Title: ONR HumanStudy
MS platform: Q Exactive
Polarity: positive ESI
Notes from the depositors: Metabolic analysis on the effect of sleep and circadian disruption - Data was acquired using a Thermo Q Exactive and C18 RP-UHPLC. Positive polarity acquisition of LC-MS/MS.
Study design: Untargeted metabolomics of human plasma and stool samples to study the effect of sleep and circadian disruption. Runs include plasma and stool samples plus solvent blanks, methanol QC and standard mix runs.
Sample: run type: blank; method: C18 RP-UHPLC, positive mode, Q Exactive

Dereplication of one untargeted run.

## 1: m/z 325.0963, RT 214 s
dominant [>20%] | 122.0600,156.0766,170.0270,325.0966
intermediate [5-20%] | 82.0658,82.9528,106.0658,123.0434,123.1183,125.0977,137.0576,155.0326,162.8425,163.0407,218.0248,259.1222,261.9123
Ion C13H17N4O4S+, likely [M+H]+ of C13H16N4O4S; structure open. Likely class: Benzene and substituted derivatives. Estimated probability 0.97.
Peak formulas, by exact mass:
- 325.0966: precursor
- 218.0248: C9H6N4OS+•
- 170.0270: C7H8NO2S+
- 156.0766: C6H10N3O2+
- 155.0326: C5H5N3O3+•
- 123.0434: C7H7O2+
- 122.0600: C7H8NO+
- 106.0658: C7H8N+
- 82.0658: C5H8N+
Possible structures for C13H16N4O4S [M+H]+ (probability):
- CNc1ccc(S(=O)(=O)Nc2cc(OC)nc(OC)n2)cc1 (in silico): 15%
- other: 85%

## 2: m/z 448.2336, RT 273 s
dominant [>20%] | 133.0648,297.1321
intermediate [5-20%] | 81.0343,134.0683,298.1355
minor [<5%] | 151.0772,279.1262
Ion C24H34NO7+, likely [M+NH4]+ of C24H30O7; structure open. Likely class: Benzene and substituted derivatives. Estimated probability 0.91.
Peak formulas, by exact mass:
- 297.1321: C15H21O6+
- 133.0648: C9H9O+
- 81.0343: C5H5O+

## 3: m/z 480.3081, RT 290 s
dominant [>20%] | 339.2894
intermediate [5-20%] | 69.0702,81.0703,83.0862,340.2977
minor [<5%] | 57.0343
Level 3: LPE 18:1 | C23H46NO7P | [M+H]+.
Peak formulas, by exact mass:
- 339.2894: C21H39O3+
- 83.0862: C6H11+
- 81.0703: C6H9+
- 69.0702: C5H9+
- 57.0343: C3H5O+

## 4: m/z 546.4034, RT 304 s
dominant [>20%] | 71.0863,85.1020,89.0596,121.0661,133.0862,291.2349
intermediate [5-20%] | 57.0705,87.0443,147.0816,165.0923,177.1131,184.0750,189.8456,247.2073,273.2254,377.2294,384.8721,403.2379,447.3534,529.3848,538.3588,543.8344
Ion C29H56NO8+, likely [M+NH4]+ of C29H52O8; structure open. Likely class: Phenol ethers. Estimated probability 0.96.
Peak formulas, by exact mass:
- 184.0750: C12H10NO+
- 87.0443: C4H7O2+
- 85.1020: C6H13+
- 71.0863: C5H11+
- 57.0705: C4H9+
Possible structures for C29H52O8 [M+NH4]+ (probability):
- CCCCCCCCCc1ccc(OCCOCCOCCOCCOCCOCCOCCO)cc1: 49%
- CCCCCCC(C)(C)c1ccc(OCCOCCOCCOCCOCCOCCOCCO)cc1: 6%
- CCC(C)CCC(CC)c1ccc(OCCOCCOCCOCCOCCOCCOCCO)cc1: 5%
- CC(C)CCCCCCc1ccc(OCCOCCOCCOCCOCCOCCOCCO)cc1: 3%
- other: 37%

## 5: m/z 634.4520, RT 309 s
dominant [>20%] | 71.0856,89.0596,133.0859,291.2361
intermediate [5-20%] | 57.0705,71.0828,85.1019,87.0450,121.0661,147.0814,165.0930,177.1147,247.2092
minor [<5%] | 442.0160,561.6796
C33H60O10, [M+NH4]+: Nonoxynol-9 or an isomer (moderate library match). CCCCCCCCCc1ccc(OCCOCCOCCOCCOCCOCCOCCOCCOCCO)cc1. Belongs to Benzenoids / Phenol ethers.
Peak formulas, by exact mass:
- 177.1147: C11H15NO+•
- 147.0814: C10H11O+
- 133.0859: C6H13O3+
- 89.0596: C4H9O2+
- 87.0450: C4H7O2+
- 85.1019: C6H13+
- 71.0856: C5H11+
- 57.0705: C4H9+

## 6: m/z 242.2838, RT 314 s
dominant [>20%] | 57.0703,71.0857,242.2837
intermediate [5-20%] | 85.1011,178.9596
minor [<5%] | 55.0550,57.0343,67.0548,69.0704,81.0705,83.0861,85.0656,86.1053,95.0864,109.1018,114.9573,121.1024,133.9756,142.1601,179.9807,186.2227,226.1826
Composition C16H36N+; not identified further. Likely class: Organonitrogen compounds. Estimated probability 1.00.
Peak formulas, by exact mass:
- 242.2837: precursor
- 186.2227: C12H28N+ (C4H8 lost)
- 85.1011: C6H13+
- 83.0861: C6H11+
- 71.0857: C5H11+
- 69.0704: C5H9+
- 57.0703: C4H9+
- 55.0550: C4H7+

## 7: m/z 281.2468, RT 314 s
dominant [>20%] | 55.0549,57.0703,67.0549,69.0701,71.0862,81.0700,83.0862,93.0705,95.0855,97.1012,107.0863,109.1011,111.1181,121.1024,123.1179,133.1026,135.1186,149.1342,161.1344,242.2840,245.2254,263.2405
Composition C18H33O2+; not identified further. Likely class: Fatty Acyls. Estimated probability 1.00.
Peak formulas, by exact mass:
- 245.2254: C18H29+ (2 H2O lost)
- 109.1011: C8H13+
- 107.0863: C8H11+
- 97.1012: C7H13+
- 95.0855: C7H11+
- 93.0705: C7H9+
- 83.0862: C6H11+
- 81.0700: C6H9+
- 71.0862: C5H11+
- 69.0701: C5H9+
- 67.0549: C5H7+
- 57.0703: C4H9+
- 55.0549: C4H7+

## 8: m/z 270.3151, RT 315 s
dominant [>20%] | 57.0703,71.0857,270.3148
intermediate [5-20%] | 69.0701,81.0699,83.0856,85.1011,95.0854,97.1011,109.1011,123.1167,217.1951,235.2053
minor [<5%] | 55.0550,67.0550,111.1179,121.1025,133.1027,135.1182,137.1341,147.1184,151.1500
Composition C18H40N+; not identified further. Likely class: Organonitrogen compounds. Estimated probability 0.98.
Peak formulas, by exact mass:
- 270.3148: precursor
- 97.1011: C7H13+
- 85.1011: C6H13+
- 83.0856: C6H11+
- 71.0857: C5H11+
- 69.0701: C5H9+
- 57.0703: C4H9+
- 55.0550: C4H7+

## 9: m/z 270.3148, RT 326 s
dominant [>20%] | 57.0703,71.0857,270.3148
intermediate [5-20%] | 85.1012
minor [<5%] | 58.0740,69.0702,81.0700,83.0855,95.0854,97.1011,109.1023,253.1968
Composition C18H40N+; not identified further. Likely class: Organonitrogen compounds. Estimated probability 1.00.
Peak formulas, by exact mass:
- 270.3148: precursor
- 97.1011: C7H13+
- 85.1012: C6H13+
- 83.0855: C6H11+
- 71.0857: C5H11+
- 69.0702: C5H9+
- 57.0703: C4H9+

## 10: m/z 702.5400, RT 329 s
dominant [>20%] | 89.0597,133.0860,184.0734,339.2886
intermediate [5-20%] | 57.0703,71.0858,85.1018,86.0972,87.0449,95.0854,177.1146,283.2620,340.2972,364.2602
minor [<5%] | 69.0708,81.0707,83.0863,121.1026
Level 4: C39H77NO7P+.
Peak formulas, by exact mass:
- 364.2602: C18H39NO4P+
- 339.2886: C21H39O3+
- 283.2620: C18H35O2+
- 184.0734: C5H15NO4P+
- 95.0854: C7H11+
- 87.0449: C4H7O2+
- 86.0972: C5H12N+
- 85.1018: C6H13+
- 83.0863: C6H11+
- 81.0707: C6H9+
- 71.0858: C5H11+
- 69.0708: C5H9+
- 57.0703: C4H9+

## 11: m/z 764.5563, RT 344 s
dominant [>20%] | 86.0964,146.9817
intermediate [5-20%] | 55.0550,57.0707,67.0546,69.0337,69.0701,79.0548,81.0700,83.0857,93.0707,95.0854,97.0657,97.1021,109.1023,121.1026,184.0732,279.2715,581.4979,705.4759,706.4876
Composition C42H80NNaO7P+; not identified further. Likely class: Glycerophospholipids. Estimated probability 0.93.
Peak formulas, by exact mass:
- 706.4876: C39H72NaO7P+•
- 146.9817: C2H5NaO4P+
- 97.1021: C7H13+
- 97.0657: C6H9O+
- 95.0854: C7H11+
- 93.0707: C7H9+
- 86.0964: C5H12N+
- 83.0857: C6H11+
- 81.0700: C6H9+
- 79.0548: C6H7+
- 69.0701: C5H9+
- 69.0337: C4H5O+
- 67.0546: C5H7+
- 57.0707: C4H9+
- 55.0550: C4H7+

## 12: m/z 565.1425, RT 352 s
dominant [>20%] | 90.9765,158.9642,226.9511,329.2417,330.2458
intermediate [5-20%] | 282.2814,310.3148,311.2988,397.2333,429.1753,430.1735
No annotation.

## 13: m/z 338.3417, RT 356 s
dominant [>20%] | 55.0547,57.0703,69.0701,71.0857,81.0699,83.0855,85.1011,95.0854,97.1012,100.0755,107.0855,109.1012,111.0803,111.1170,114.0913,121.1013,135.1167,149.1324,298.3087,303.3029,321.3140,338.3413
[M+H]+ of FA 22:1 amide, C22H43NO; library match, given at the level the spectrum supports. Double-bond position and branching are not determined. Belongs to fatty acid amide.
Peak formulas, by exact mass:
- 338.3413: precursor
- 321.3140: C22H41O+ (NH3 lost)
- 303.3029: C22H39+ (H2O + NH3 lost)
- 149.1324: C11H17+
- 135.1167: C10H15+
- 121.1013: C9H13+
- 114.0913: C6H12NO+
- 111.1170: C8H15+
- 111.0803: C7H11O+
- 109.1012: C8H13+
- 107.0855: C8H11+
- 100.0755: C5H10NO+
- 97.1012: C7H13+
- 95.0854: C7H11+
- 85.1011: C6H13+
- 83.0855: C6H11+
- 81.0699: C6H9+
- 71.0857: C5H11+
- 69.0701: C5H9+
- 57.0703: C4H9+
- 55.0547: C4H7+

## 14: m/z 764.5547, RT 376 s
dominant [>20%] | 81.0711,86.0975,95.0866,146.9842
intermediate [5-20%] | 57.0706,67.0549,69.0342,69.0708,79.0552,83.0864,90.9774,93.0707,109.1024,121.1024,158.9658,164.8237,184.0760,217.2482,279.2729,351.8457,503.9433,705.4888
Lipid PC O-34:3 (C42H80NO7P, [M+Na]+); chains and positions are not fixed. This ion alone may not settle the call. Estimated probability 0.91.
Peak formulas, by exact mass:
- 184.0760: C12H10NO+
- 146.9842: C4H4O4P+
- 93.0707: C7H9+
- 83.0864: C6H11+
- 79.0552: C6H7+
- 69.0708: C5H9+
- 69.0342: C4H5O+
- 67.0549: C5H7+
- 57.0706: C4H9+

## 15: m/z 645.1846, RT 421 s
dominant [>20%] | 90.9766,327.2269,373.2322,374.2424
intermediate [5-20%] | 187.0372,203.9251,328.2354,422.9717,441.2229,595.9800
Unknown.

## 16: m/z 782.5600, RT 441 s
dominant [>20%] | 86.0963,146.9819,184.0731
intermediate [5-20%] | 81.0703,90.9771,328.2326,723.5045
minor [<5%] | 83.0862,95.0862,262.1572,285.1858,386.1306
Composition C42H82NNaO8P+; not identified further. Likely class: Glycerophospholipids. Estimated probability 0.95.
Peak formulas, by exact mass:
- 285.1858: C19H25O2+
- 146.9819: C2H5NaO4P+
- 95.0862: C7H11+
- 86.0963: C5H12N+
- 83.0862: C6H11+
- 81.0703: C6H9+
